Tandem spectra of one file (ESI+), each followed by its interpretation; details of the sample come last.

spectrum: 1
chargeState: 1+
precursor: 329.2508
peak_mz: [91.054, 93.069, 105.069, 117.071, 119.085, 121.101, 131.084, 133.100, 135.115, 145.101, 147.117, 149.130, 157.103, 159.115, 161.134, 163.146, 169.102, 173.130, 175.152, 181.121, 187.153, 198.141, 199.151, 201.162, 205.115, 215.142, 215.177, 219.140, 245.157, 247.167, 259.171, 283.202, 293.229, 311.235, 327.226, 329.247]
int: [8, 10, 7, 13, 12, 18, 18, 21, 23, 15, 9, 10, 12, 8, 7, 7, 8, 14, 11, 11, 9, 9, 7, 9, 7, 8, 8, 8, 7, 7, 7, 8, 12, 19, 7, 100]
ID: Best ion formula, uncertain: C22H33O2+. Eluted at 11.7 min.
Annotated peaks: 91.054 = C7H7+ | 93.069 = C7H9+ | 105.069 = C8H9+ | 117.071 = C9H9+ | 119.085 = C9H11+ | 121.101 = C9H13+ | 131.084 = C10H11+ | 133.100 = C10H13+ | 135.115 = C10H15+ | 145.101 = C11H13+ | 147.117 = C11H15+ | 159.115 = C12H15+ | 163.146 = C12H19+ | 169.102 = C13H13+ | 173.130 = C13H17+ | 181.121 = C11H17O2+ | 201.162 = C15H21+ | 215.142 = C15H19O+ | 215.177 = C16H23+ | 219.140 = C14H19O2+ | 247.167 = C16H23O2+ | 259.171 = C17H23O2+ | 283.202 = C20H27O+ | 293.229 = C22H29+ | 311.235 = C22H31O+ | 329.247 = C22H33O2+ precursor

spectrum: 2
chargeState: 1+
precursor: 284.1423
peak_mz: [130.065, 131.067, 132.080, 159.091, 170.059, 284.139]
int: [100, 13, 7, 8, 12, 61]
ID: [M+H]+ of C16H17N3O2: cyclo(L-Trp-L-Pro), O=C1NC(Cc2c[nH]c3ccccc23)C(=O)N2CCCC12, or an isomer much like it. Class: Carboxylic acids and derivatives. Eluted at 4.0 min.
Annotated peaks: 130.065 = C9H8N+ | 132.080 = C9H10N+ | 159.091 = C10H11N2+ | 170.059 = C11H8NO+ | 284.139 = C16H18N3O2+ precursor
Structure candidates for C16H17N3O2 [M+H]+, most likely first: cyclo(L-Trp-L-Pro), O=C1NC(Cc2c[nH]c3ccccc23)C(=O)N2CCCC12: 94% | other: 6%

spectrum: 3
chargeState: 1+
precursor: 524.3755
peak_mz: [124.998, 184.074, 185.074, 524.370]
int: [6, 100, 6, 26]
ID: The ion is C26H55NO7P+. Class: Glycerophospholipids. Eluted at 10.0 min.
Annotated peaks: 124.998 = C2H6O4P+ | 524.370 = C26H55NO7P+ precursor

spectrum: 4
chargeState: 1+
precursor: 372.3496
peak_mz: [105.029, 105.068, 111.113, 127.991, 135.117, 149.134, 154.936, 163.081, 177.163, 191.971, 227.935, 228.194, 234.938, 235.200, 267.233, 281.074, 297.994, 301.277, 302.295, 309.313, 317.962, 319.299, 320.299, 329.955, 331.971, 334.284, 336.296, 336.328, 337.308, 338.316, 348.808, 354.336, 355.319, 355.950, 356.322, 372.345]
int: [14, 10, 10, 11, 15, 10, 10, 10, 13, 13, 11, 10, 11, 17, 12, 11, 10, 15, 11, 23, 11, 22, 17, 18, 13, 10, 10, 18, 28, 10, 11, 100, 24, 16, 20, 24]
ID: The ion is C22H46NO3+. Eluted at 9.7 min.
Annotated peaks: 105.068 = C8H9+ | 135.117 = C10H15+ | 149.134 = C11H17+ | 177.163 = C13H21+ | 228.194 = C13H26NO2+ | 309.313 = C21H41O+ | 319.299 = C22H39O+ | 336.328 = C22H42NO+ | 337.308 = C22H41O2+ | 354.336 = C22H44NO2+ | 355.319 = C22H43O3+ | 372.345 = C22H46NO3+ precursor
Structure candidates for C22H42O3 [M+NH4]+, most likely first: 18-[(2R,3S)-3-ethyloxiran-2-yl]octadecanoic acid, CCC1OC1CCCCCCCCCCCCCCCCCC(=O)O: 8% | 4-oxo-docosanoic acid, CCCCCCCCCCCCCCCCCCC(=O)CCC(=O)O: 4% | 12-(3-octyloxiran-2-yl)dodecanoic acid, CCCCCCCCC1OC1CCCCCCCCCCCC(=O)O: 4% | other: 84%

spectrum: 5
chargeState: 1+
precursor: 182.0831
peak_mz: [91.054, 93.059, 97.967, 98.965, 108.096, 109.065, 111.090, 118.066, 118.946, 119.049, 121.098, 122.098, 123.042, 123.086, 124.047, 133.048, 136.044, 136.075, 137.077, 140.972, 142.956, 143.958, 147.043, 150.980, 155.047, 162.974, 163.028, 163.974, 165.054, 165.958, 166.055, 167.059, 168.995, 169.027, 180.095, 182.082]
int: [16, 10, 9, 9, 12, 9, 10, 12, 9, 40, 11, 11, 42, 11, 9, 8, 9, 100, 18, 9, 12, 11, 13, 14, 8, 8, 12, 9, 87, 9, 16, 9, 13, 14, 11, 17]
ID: The ion is C9H12NO3+. Eluted at 0.4 min.
Annotated peaks: 91.054 = C7H7+ | 109.065 = C7H9O+ | 118.066 = C8H8N+ | 119.049 = C8H7O+ | 123.042 = C7H7O2+ | 136.075 = C8H10NO+ | 147.043 = C9H7O2+ | 165.054 = C9H9O3+ | 182.082 = C9H12NO3+ precursor
Structure candidates for C9H11NO3 [M+H]+, most likely first: Tyrosine, NC(Cc1ccc(O)cc1)C(=O)O: 35% | o-Tyrosine, NC(Cc1ccccc1O)C(=O)O: 6% | 3-Hydroxyphenylalanine, NC(Cc1cccc(O)c1)C(=O)O: 4% | other: 55%

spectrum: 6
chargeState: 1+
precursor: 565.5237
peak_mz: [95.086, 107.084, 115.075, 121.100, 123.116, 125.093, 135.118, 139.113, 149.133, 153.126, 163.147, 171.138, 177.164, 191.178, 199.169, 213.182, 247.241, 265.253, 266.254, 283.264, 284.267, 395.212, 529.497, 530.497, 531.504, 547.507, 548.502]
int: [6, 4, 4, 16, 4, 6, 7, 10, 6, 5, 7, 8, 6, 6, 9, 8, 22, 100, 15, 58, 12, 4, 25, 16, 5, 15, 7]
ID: The ion is C36H69O4+. Eluted at 12.5 min.
Annotated peaks: 95.086 = C7H11+ | 107.084 = C8H11+ | 115.075 = C6H11O2+ | 121.100 = C9H13+ | 123.116 = C9H15+ | 135.118 = C10H15+ | 149.133 = C11H17+ | 153.126 = C10H17O+ | 163.147 = C12H19+ | 171.138 = C10H19O2+ | 177.164 = C13H21+ | 191.178 = C14H23+ | 199.169 = C12H23O2+ | 247.241 = C18H31+ | 265.253 = C18H33O+ | 283.264 = C18H35O2+ | 529.497 = C36H65O2+ | 547.507 = C36H67O3+

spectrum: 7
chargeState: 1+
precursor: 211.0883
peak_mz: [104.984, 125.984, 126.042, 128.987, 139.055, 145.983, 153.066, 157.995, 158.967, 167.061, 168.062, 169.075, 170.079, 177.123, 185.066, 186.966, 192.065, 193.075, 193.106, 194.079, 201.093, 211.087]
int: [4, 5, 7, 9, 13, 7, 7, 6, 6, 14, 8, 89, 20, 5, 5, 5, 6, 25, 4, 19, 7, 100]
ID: Ion C13H11N2O+, likely [M+H]+ of C13H10N2O; structure open. Eluted at 6.2 min.
Annotated peaks: 139.055 = C11H7+ | 167.061 = C11H7N2+ | 169.075 = C11H9N2+ | 193.075 = C13H9N2+ | 211.087 = C13H11N2O+ precursor
Structure candidates for C13H10N2O [M+H]+, most likely first: 1-acetyl beta carboline, CC(=O)c1nccc2c1[nH]c1ccccc12: 35% | other: 65%

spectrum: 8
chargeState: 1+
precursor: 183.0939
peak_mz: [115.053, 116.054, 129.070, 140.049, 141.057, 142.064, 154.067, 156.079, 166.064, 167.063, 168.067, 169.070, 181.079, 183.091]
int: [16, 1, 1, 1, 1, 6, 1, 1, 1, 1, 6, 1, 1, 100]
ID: The ion is C12H11N2+. Class: Harmala alkaloids. Eluted at 3.4 min.
Annotated peaks: 115.053 = C9H7+ | 129.070 = C10H9+ | 140.049 = C10H6N+ | 142.064 = C10H8N+ | 156.079 = C11H10N+ | 166.064 = C12H8N+ | 183.091 = C12H11N2+ precursor

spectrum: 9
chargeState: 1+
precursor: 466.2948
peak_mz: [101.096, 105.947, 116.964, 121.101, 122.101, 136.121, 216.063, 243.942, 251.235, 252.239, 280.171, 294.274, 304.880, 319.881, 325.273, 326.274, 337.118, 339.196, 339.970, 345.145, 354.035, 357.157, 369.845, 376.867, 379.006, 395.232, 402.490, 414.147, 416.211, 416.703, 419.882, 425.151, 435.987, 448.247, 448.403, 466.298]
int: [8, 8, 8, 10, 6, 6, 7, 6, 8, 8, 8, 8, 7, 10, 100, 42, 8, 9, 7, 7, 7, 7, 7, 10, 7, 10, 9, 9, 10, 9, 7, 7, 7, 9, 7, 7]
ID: lysophosphatidylethanolamine; LPE 17:1; C22H44NO7P; [M+H]+. The chain is known only by its carbons and double bonds. Eluted at 8.7 min.
Annotated peaks: 101.096 = C6H13O+ | 121.101 = C9H13+ | 251.235 = C17H31O+ | 325.273 = C20H37O3+ | 339.196 = C15H32O6P+ | 395.232 = C22H36O4P+

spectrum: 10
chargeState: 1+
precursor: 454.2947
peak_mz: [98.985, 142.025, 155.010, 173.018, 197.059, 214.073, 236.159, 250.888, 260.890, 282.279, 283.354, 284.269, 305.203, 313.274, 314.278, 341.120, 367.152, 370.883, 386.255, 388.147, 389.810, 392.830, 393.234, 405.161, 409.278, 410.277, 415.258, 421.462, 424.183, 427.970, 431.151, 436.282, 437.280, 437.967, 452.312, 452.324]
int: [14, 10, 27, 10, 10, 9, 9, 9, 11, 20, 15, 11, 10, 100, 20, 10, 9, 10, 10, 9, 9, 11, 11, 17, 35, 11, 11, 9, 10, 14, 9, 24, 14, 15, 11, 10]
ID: LPE 16:0, C21H44NO7P, [M+H]+; lysophosphatidylethanolamine by its class-specific fragments. Branching and the place of the chain on the backbone are not determined. Eluted at 9.1 min.
Annotated peaks: 98.985 = H4O4P+ | 142.025 = C2H9NO4P+ | 155.010 = C3H8O5P+ | 282.279 = C18H36NO+ | 313.274 = C19H37O3+ | 436.282 = C21H43NO6P+

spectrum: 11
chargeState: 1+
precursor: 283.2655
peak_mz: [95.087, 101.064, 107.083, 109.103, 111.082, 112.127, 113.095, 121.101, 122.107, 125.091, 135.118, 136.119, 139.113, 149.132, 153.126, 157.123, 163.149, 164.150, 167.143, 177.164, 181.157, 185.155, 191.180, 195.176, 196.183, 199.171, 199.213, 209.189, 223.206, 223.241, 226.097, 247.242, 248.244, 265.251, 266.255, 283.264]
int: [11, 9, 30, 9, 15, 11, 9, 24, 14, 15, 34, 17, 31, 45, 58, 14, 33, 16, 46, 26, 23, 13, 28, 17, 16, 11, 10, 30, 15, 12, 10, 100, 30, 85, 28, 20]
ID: The ion is C18H35O2+. Class: Fatty Acyls. Eluted at 12.5 min.
Annotated peaks: 95.087 = C7H11+ | 107.083 = C8H11+ | 111.082 = C7H11O+ | 113.095 = C7H13O+ | 121.101 = C9H13+ | 135.118 = C10H15+ | 139.113 = C9H15O+ | 149.132 = C11H17+ | 153.126 = C10H17O+ | 157.123 = C9H17O2+ | 167.143 = C11H19O+ | 181.157 = C12H21O+ | 185.155 = C11H21O2+ | 195.176 = C13H23O+ | 199.171 = C12H23O2+ | 209.189 = C14H25O+ | 223.206 = C15H27O+ | 223.241 = C16H31+ | 247.242 = C18H31+ | 265.251 = C18H33O+ | 283.264 = C18H35O2+ precursor

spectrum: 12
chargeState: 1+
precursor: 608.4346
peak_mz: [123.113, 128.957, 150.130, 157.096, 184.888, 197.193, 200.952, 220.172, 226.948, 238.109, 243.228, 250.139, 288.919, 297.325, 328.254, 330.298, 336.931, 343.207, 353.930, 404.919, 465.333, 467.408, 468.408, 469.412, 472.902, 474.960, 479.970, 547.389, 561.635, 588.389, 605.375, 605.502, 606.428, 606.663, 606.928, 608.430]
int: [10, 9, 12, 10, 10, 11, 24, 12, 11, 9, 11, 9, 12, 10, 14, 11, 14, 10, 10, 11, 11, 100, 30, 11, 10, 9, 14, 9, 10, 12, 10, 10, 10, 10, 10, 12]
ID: Level 3: PE 26:0 | C31H62NO8P | [M+H]+. Only the total of carbons and double bonds is known. Eluted at 12.9 min.
Annotated peaks: 238.109 = C12H16NO4+ | 330.298 = C19H40NO3+ | 465.333 = C24H50O6P+ | 467.408 = C29H55O4+ | 608.430 = C31H63NO8P+ precursor

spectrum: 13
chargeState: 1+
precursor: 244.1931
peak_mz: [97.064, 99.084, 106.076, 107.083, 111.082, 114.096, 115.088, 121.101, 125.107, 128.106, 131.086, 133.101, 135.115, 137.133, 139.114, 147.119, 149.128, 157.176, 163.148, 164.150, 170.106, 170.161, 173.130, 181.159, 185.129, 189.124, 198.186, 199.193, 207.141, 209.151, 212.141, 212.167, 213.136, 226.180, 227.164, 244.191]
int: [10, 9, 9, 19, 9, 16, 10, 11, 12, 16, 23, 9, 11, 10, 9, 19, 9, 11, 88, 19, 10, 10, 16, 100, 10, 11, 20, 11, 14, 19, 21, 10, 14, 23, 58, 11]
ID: The ion is C13H26NO3+. Eluted at 12.4 min.
Annotated peaks: 97.064 = C6H9O+ | 121.101 = C9H13+ | 131.086 = C10H11+ | 133.101 = C10H13+ | 135.115 = C10H15+ | 137.133 = C10H17+ | 163.148 = C12H19+ | 181.159 = C12H21O+ | 198.186 = C12H24NO+ | 209.151 = C13H21O2+ | 226.180 = C13H24NO2+ | 227.164 = C13H23O3+ | 244.191 = C13H26NO3+ precursor

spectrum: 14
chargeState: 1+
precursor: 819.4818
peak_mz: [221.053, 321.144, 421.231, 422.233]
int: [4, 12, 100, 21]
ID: The ion is C36H78NaO14P2+. Class: Organic phosphoric acids and derivatives. Eluted at 9.6 min.
Structure candidates for C18H39O7P [2M+Na]+, most likely first: Tri(butoxyethyl)phosphate, CCCCOCCOP(=O)(OCCOCCCC)OCCOCCCC: 30% | other: 70%

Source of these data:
Organism: Veillonella sp. 6127
MS platform: maXis
This injection: material: biofilm extract
Title: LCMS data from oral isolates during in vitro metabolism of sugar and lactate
Keywords: oral bacteria
